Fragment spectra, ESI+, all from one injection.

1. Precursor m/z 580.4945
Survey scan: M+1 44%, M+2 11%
m/z = 313.274; y = 1.00; id = C19H37O3+
m/z = 307.227; y = 0.74; id = C19H31O3+
m/z = 545.457; y = 0.30; id = C35H61O4+ (H2O + NH3 lost)
m/z = 95.086; y = 0.23; id = C7H11+
m/z = 215.180; y = 0.23; id = C16H23+
m/z = 233.190; y = 0.23; id = C16H25O+
m/z = 81.070; y = 0.20; id = C6H9+
m/z = 121.101; y = 0.20; id = C9H13+
m/z = 135.117; y = 0.17; id = C10H15+
m/z = 93.070; y = 0.15; id = C7H9+
m/z = 71.086; y = 0.12; id = C5H11+
m/z = 109.102; y = 0.11; id = C8H13+
m/z = 79.054; y = 0.11; id = C6H7+
m/z = 85.101; y = 0.09; id = C6H13+
m/z = 149.133; y = 0.08; id = C11H17+
m/z = 83.086; y = 0.07; id = C6H11+
m/z = 123.117; y = 0.07; id = C9H15+
m/z = 133.102; y = 0.07; id = C10H13+
m/z = 107.086; y = 0.07; id = C8H11+
m/z = 159.117; y = 0.06; id = C12H15+
m/z = 173.133; y = 0.06; id = C13H17+
m/z = 145.102; y = 0.05; id = C11H13+
m/z = 91.055; y = 0.05; id = C7H7+
m/z = 131.086; y = 0.05; id = C10H11+
m/z = 119.086; y = 0.05; id = C9H11+
m/z = 147.117; y = 0.04; id = C11H15+
m/z = 239.237; y = 0.04; id = C16H31O+
m/z = 97.101; y = 0.04; id = C7H13+
m/z = 205.195; y = 0.03
m/z = 257.249; y = 0.03
m/z = 304.209; y = 0.03
Which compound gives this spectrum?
[M+NH4]+ of DG 16:0_16:3, C35H62O5 (rule-based lipid annotation). Double-bond positions are not determined. Retention 319 s. Energy setting: 30.

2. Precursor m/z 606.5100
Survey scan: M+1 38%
m/z = 335.258; y = 1.00; id = C21H35O3+
m/z = 311.258; y = 1.00; id = C19H35O3+
m/z = 571.473; y = 0.44; id = C37H63O4+ (H2O + NH3 lost)
m/z = 81.070; y = 0.41; id = C6H9+
m/z = 95.086; y = 0.37; id = C7H11+
m/z = 261.221; y = 0.28; id = C18H29O+
m/z = 121.101; y = 0.28; id = C9H13+
m/z = 109.101; y = 0.23; id = C8H13+
m/z = 83.086; y = 0.23; id = C6H11+
m/z = 135.117; y = 0.20; id = C10H15+
m/z = 93.070; y = 0.18; id = C7H9+
m/z = 107.086; y = 0.16; id = C8H11+
m/z = 123.117; y = 0.14; id = C9H15+
m/z = 79.054; y = 0.13; id = C6H7+
m/z = 149.133; y = 0.12; id = C11H17+
m/z = 328.293; y = 0.12
m/z = 97.101; y = 0.11; id = C7H13+
m/z = 327.290; y = 0.09; id = C20H39O3+
m/z = 133.101; y = 0.08; id = C10H13+
m/z = 243.210; y = 0.08; id = C18H27+
m/z = 119.086; y = 0.07; id = C9H11+
m/z = 262.225; y = 0.07
m/z = 337.272; y = 0.07
m/z = 163.148; y = 0.07; id = C12H19+
m/z = 71.086; y = 0.07; id = C5H11+
m/z = 137.133; y = 0.06; id = C10H17+
m/z = 173.133; y = 0.06; id = C13H17+
m/z = 317.249; y = 0.06; id = C21H33O2+
m/z = 219.211; y = 0.06; id = C16H27+
m/z = 105.070; y = 0.06; id = C8H9+
m/z = 159.117; y = 0.06; id = C12H15+
m/z = 85.101; y = 0.05; id = C6H13+
m/z = 145.102; y = 0.05; id = C11H13+
m/z = 147.117; y = 0.05; id = C11H15+
m/z = 161.133; y = 0.05; id = C12H17+
m/z = 131.086; y = 0.05; id = C10H11+
What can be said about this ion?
DG 16:1_18:3, C37H64O5, [M+NH4]+; diacylglycerol by its class-specific fragments. Retention 321 s. Energy setting: 30.

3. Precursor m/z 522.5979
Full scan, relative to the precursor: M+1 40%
m/z = 522.598; y = 1.00; id = C36H76N+ (precursor)
m/z = 270.316; y = 0.01; id = C18H40N+
m/z = 298.348; y = 0.01; id = C20H44N+
Annotation?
The ion is C36H76N+. Retention 324 s. Energy setting: 30.

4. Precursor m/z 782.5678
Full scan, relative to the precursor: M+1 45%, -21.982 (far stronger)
m/z = 146.982; y = 1.00; id = C2H5NaO4P+
m/z = 782.568; y = 0.66; id = C42H82NNaO8P+ (precursor)
m/z = 184.074; y = 0.56
m/z = 86.097; y = 0.41; id = C5H12N+
m/z = 599.502; y = 0.39; id = C37H68NaO4+ (C5H14NO4P lost)
m/z = 723.494; y = 0.37; id = C39H73NaO8P+ (C3H9N lost)
m/z = 577.520; y = 0.20; id = C37H69O4+
m/z = 95.086; y = 0.10; id = C7H11+
m/z = 81.070; y = 0.07; id = C6H9+
m/z = 83.086; y = 0.05; id = C6H11+
m/z = 109.102; y = 0.05; id = C8H13+
m/z = 71.086; y = 0.04; id = C5H11+
m/z = 71.073; y = 0.04
m/z = 85.101; y = 0.04
m/z = 97.102; y = 0.03
m/z = 125.000; y = 0.03
Which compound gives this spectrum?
[M+Na]+ of PC 34:1, C42H82NO8P. Retention 329 s. Energy setting: 30.

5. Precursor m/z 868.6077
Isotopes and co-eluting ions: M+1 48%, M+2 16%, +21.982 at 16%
m/z = 683.598; y = 1.00; id = C45H79O4+ (C3H8NO6P lost)
m/z = 95.086; y = 0.09; id = C7H11+
m/z = 81.070; y = 0.09; id = C6H9+
m/z = 93.070; y = 0.06; id = C7H9+
m/z = 83.086; y = 0.05; id = C6H11+
m/z = 97.101; y = 0.05; id = C7H13+
m/z = 109.101; y = 0.05; id = C8H13+
m/z = 121.101; y = 0.05; id = C9H13+
m/z = 349.347; y = 0.04; id = C24H45O+
m/z = 79.054; y = 0.04
m/z = 107.086; y = 0.03
m/z = 135.117; y = 0.03
m/z = 75.952; y = 0.03
m/z = 348.254; y = 0.03
Which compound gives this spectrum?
Fragments are those of a phosphatidylserine. Mass fits PS 42:4, C48H86NO10P, as [M+H]+. Retention 347 s. Energy setting: 30.

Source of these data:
Organism: Arabidopsis thaliana
MS platform: Thermo Q Exactive HF hybrid Orbitrap
This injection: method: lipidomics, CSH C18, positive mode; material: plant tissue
Dataset: Arabidopsis Nit1 knockout metabolomics
